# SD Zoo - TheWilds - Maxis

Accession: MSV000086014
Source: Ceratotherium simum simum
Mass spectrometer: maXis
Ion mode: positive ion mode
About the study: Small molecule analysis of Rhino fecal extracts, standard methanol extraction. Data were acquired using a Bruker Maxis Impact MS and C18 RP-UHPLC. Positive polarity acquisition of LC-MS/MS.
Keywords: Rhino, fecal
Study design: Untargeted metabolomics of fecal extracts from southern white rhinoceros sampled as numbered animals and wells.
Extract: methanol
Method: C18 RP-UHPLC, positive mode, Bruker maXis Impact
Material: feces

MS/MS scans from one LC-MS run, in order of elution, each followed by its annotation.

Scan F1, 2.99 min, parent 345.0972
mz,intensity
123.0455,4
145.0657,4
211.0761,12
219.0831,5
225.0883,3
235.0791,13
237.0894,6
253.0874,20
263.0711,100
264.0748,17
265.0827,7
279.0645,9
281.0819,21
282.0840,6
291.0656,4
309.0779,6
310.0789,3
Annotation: Ion C18H17O7+, likely [M+H]+ of C18H16O7; structure open. Estimated probability 0.99.
Annotated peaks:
  145.0657 = C10H9O+
  211.0761 = C14H11O2+
  219.0831 = C16H11O+
  235.0791 = C16H11O2+
  253.0874 = C16H13O3+ (C2H4O4 lost)
  263.0711 = C17H11O3+ (CH6O4 lost)
  279.0645 = C17H11O4+ (CH6O3 lost)
  281.0819 = C17H13O4+ (CH2O2 + H2O lost)
  291.0656 = C18H11O4+ (3 H2O lost)
  309.0779 = C18H13O5+ (2 H2O lost)

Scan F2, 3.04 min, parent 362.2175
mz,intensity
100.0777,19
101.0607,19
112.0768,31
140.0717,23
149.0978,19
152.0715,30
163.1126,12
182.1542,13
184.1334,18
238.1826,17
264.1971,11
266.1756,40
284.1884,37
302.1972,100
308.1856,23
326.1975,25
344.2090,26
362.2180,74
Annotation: Ion C17H32NO7+, likely [M+H]+ of C17H31NO7; structure open. Estimated probability 0.98.
Annotated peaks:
  100.0777 = C5H10NO+
  101.0607 = C5H9O2+
  112.0768 = C6H10NO+
  140.0717 = C7H10NO2+
  149.0978 = C10H13O+
  152.0715 = C8H10NO2+
  163.1126 = C11H15O+
  182.1542 = C11H20NO+
  184.1334 = C10H18NO2+
  238.1826 = C14H24NO2+
  264.1971 = C16H26NO2+ (CH6O5 lost)
  266.1756 = C15H24NO3+ (C2H8O4 lost)
  284.1884 = C15H26NO4+ (C2H6O3 lost)
  302.1972 = C15H28NO5+ (C2H4O2 lost)
  326.1975 = C17H28NO5+ (2 H2O lost)
  344.2090 = C17H30NO6+ (H2O lost)
  362.2180 = C17H32NO7+ precursor

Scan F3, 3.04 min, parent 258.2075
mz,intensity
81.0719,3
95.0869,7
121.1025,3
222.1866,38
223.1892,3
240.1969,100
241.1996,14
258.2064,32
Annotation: Ion C14H28NO3+, likely [M+H]+ of C14H27NO3; structure open. Estimated probability 0.93.
Annotated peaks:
  95.0869 = C7H11+
  222.1866 = C14H24NO+ (2 H2O lost)
  240.1969 = C14H26NO2+ (H2O lost)
  258.2064 = C14H28NO3+ precursor
Possible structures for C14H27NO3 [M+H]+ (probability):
  CC1NC(CCCCCCCC(=O)O)CCC1O (12%)
  other (88%)

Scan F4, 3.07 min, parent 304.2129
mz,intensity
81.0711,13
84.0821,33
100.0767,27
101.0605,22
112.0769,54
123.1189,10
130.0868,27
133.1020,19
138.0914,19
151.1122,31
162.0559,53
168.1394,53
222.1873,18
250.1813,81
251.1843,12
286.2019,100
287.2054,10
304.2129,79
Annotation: Ion C15H30NO5+, likely [M+H]+ of C15H29NO5; structure open. Estimated probability 0.99.
Annotated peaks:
  81.0711 = C6H9+
  84.0821 = C5H10N+
  100.0767 = C5H10NO+
  101.0605 = C5H9O2+
  112.0769 = C6H10NO+
  123.1189 = C9H15+
  130.0868 = C6H12NO2+
  133.1020 = C10H13+
  138.0914 = C8H12NO+
  151.1122 = C10H15O+
  168.1394 = C10H18NO+
  222.1873 = C14H24NO+ (CH6O4 lost)
  250.1813 = C15H24NO2+ (3 H2O lost)
  286.2019 = C15H28NO4+ (H2O lost)
  304.2129 = C15H30NO5+ precursor
Possible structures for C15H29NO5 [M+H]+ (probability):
  O=C(O)CCCCCCCC(O)CNCCCCC(=O)O (in silico) (11%)
  other (89%)

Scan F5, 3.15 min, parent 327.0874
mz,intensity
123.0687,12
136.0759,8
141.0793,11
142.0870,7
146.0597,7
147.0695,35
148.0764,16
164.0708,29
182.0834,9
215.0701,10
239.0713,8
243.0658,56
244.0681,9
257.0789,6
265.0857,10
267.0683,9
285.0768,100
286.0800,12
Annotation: Ion C18H15O6+, likely [M+H]+ of C18H14O6; structure open. Estimated probability 0.93.
Annotated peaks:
  215.0701 = C13H11O3+
  239.0713 = C15H11O3+ (C3H4O3 lost)
  243.0658 = C14H11O4+ (C4H4O2 lost)
  265.0857 = C17H13O3+ (CH2O3 lost)
  267.0683 = C16H11O4+ (C2H4O2 lost)
  285.0768 = C16H13O5+ (C2H2O lost)
Possible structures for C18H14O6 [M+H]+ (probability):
  Huanglongmycin B, CC(=O)Cc1cc(=O)c2c(Cc3cc(O)cc(=O)o3)cccc2o1 (16%)
  other (84%)

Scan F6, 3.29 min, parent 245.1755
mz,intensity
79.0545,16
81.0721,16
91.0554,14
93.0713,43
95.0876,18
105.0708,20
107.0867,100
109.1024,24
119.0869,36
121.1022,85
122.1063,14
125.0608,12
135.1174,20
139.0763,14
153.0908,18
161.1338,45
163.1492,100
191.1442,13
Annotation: Ion C13H25O4+, likely [M+H]+ of C13H24O4; structure open. Class: Prenol lipids. Estimated probability 0.95.
Annotated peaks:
  79.0545 = C6H7+
  81.0721 = C6H9+
  91.0554 = C7H7+
  93.0713 = C7H9+
  95.0876 = C7H11+
  105.0708 = C8H9+
  107.0867 = C8H11+
  109.1024 = C8H13+
  119.0869 = C9H11+
  121.1022 = C9H13+
  125.0608 = C7H9O2+
  135.1174 = C10H15+
  161.1338 = C12H17+ (CH8O4 lost)
  163.1492 = C12H19+ (CH6O4 lost)
  191.1442 = C13H19O+ (3 H2O lost)

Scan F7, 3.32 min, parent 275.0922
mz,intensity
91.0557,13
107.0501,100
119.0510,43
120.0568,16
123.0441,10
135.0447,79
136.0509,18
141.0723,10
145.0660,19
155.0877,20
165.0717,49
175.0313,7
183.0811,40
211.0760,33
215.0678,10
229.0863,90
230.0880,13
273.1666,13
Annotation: Ion C15H15O5+, likely [M+H]+ of C15H14O5; structure open. Class: Stilbenes. Estimated probability 0.98.
Annotated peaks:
  91.0557 = C7H7+
  107.0501 = C7H7O+
  119.0510 = C8H7O+
  135.0447 = C8H7O2+
  141.0723 = C11H9+
  145.0660 = C10H9O+
  155.0877 = C12H11+
  165.0717 = C13H9+
  183.0811 = C13H11O+ (C2H4O4 lost)
  211.0760 = C14H11O2+ (CH2O2 + H2O lost)
  229.0863 = C14H13O3+ (CH2O2 lost)
Possible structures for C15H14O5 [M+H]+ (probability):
  O=C(O)C(Cc1ccc(O)cc1)c1cc(O)cc(O)c1 (in silico) (6%)
  3-(2,4-dihydroxyphenyl)-2-(4-hydroxyphenyl)propanoic acid, O=C(O)C(Cc1ccc(O)cc1O)c1ccc(O)cc1 (3%)
  O=C(O)C(Cc1cccc(O)c1)c1cc(O)cc(O)c1 (in silico) (3%)
  other (88%)

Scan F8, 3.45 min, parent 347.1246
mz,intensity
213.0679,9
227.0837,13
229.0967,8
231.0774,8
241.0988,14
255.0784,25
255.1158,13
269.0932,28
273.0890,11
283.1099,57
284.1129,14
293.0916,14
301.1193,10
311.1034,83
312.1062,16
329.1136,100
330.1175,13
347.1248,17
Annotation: Ion C17H19N2O6+, likely [M+H]+ of C17H18N2O6; structure open. Estimated probability 0.94.
Annotated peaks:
  213.0679 = C12H9N2O2+
  227.0837 = C13H11N2O2+
  231.0774 = C12H11N2O3+
  241.0988 = C14H13N2O2+
  255.0784 = C14H11N2O3+ (C3H8O3 lost)
  255.1158 = C15H15N2O2+ (C2H4O4 lost)
  269.0932 = C15H13N2O3+ (C2H6O3 lost)
  273.0890 = C14H13N2O4+ (C3H6O2 lost)
  283.1099 = C16H15N2O3+ (CH2O2 + H2O lost)
  301.1193 = C16H17N2O4+ (CH2O2 lost)
  311.1034 = C17H15N2O4+ (2 H2O lost)
  329.1136 = C17H17N2O5+ (H2O lost)
  347.1248 = C17H19N2O6+ precursor
